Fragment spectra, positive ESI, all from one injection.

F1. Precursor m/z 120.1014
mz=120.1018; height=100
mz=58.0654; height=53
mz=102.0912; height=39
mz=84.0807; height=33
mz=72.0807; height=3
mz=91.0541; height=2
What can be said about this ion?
Ion formula C5H14NO2+; adduct and structure open. RT 37 s.
Peaks:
m/z 120.1018 C5H14NO2+ (precursor)
m/z 102.0912 C5H12NO+
m/z 84.0807 C5H10N+
m/z 72.0807 C4H10N+
m/z 58.0654 C3H8N+

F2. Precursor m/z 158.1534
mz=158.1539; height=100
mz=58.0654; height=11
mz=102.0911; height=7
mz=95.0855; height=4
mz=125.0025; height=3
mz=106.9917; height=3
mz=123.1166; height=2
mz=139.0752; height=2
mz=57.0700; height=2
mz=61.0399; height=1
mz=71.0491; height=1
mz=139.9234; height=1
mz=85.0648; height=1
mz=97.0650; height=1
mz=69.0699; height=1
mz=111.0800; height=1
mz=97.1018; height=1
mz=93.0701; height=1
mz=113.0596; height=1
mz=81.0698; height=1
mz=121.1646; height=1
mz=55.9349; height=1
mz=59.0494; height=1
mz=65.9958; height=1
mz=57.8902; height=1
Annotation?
Ion C9H20NO+, likely [M+H]+ of C9H19NO; structure open. RT 38 s.
Peaks:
m/z 158.1539 C9H20NO+ (precursor)
m/z 123.1166 C9H15+
m/z 102.0911 C5H12NO+
m/z 97.1018 C7H13+
m/z 95.0855 C7H11+
m/z 85.0648 C5H9O+
m/z 81.0698 C6H9+
m/z 71.0491 C4H7O+
m/z 69.0699 C5H9+
m/z 59.0494 C3H7O+
m/z 58.0654 C3H8N+
m/z 57.0700 C4H9+
Structure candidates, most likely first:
44% 2,2,6,6-Tetramethyl-4-piperidinol, CC1(C)CC(O)CC(C)(C)N1 as [M+H]+
4% 1,1,2,2-tetramethylpiperidin-1-ium-4-ol, CC1(C)CC(O)CC[N+]1(C)C as [M]+
52% other

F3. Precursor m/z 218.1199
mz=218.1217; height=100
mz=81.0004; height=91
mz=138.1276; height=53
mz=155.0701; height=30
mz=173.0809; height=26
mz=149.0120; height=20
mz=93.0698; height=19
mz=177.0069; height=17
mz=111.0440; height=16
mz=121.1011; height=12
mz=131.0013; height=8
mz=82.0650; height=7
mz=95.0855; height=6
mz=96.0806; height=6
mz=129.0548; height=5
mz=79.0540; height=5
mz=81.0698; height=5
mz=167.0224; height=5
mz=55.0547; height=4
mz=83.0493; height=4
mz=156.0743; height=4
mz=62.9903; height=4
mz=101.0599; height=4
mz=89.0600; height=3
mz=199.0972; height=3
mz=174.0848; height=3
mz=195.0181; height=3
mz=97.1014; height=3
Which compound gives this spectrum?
Ion C10H20NO2S+, likely [M+H]+ of C10H19NO2S; structure open. RT 44 s.
Peaks:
m/z 218.1217 C10H20NO2S+ (precursor)
m/z 138.1276 C9H16N+
m/z 121.1011 C9H13+
m/z 111.0440 C6H7O2+
m/z 96.0806 C6H10N+
m/z 95.0855 C7H11+
m/z 93.0698 C7H9+
m/z 82.0650 C5H8N+
m/z 81.0698 C6H9+
m/z 81.0004 CH5O2S+
m/z 79.0540 C6H7+
m/z 55.0547 C4H7+
Structure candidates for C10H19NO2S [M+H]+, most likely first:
46% 9-methylsulfonylnonanenitrile, CS(=O)(=O)CCCCCCCCC#N
54% other

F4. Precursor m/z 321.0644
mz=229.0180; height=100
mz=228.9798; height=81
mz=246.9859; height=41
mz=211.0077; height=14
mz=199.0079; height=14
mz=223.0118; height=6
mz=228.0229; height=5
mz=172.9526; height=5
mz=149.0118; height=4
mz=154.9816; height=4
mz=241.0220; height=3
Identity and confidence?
Unassigned. RT 44 s.

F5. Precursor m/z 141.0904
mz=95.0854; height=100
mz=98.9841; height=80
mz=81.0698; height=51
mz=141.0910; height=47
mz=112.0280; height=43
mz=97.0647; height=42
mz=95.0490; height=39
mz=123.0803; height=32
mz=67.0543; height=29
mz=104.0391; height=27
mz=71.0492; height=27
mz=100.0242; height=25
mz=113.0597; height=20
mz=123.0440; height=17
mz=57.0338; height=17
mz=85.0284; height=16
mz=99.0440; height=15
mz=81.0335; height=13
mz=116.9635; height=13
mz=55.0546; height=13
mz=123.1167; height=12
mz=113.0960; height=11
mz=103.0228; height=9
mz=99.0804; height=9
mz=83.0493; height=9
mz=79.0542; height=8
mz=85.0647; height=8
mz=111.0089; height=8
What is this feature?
Ion formula C8H13O2+; adduct and structure open. RT 45 s.
Peaks:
m/z 141.0910 C8H13O2+ (precursor)
m/z 123.0803 C8H11O+
m/z 113.0960 C7H13O+
m/z 113.0597 C6H9O2+
m/z 99.0804 C6H11O+
m/z 99.0440 C5H7O2+
m/z 97.0647 C6H9O+
m/z 95.0854 C7H11+
m/z 95.0490 C6H7O+
m/z 85.0647 C5H9O+
m/z 85.0284 C4H5O2+
m/z 83.0493 C5H7O+
m/z 81.0698 C6H9+
m/z 81.0335 C5H5O+
m/z 79.0542 C6H7+
m/z 71.0492 C4H7O+
m/z 67.0543 C5H7+
m/z 57.0338 C3H5O+
m/z 55.0546 C4H7+
Structure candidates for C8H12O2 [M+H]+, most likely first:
7% Dimedone, CC1(C)CC(=O)CC(=O)C1
4% Vinylcyclohexene dioxide, C1CC2OC2CC1C1CO1
89% other

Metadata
Study organism: Mammalia
Instrument: Q Exactive
Study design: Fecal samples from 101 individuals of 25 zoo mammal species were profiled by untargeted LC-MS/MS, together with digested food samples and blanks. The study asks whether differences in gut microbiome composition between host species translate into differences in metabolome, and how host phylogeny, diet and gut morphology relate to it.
Method: LC-MS/MS, Q Exactive, DDA
Study: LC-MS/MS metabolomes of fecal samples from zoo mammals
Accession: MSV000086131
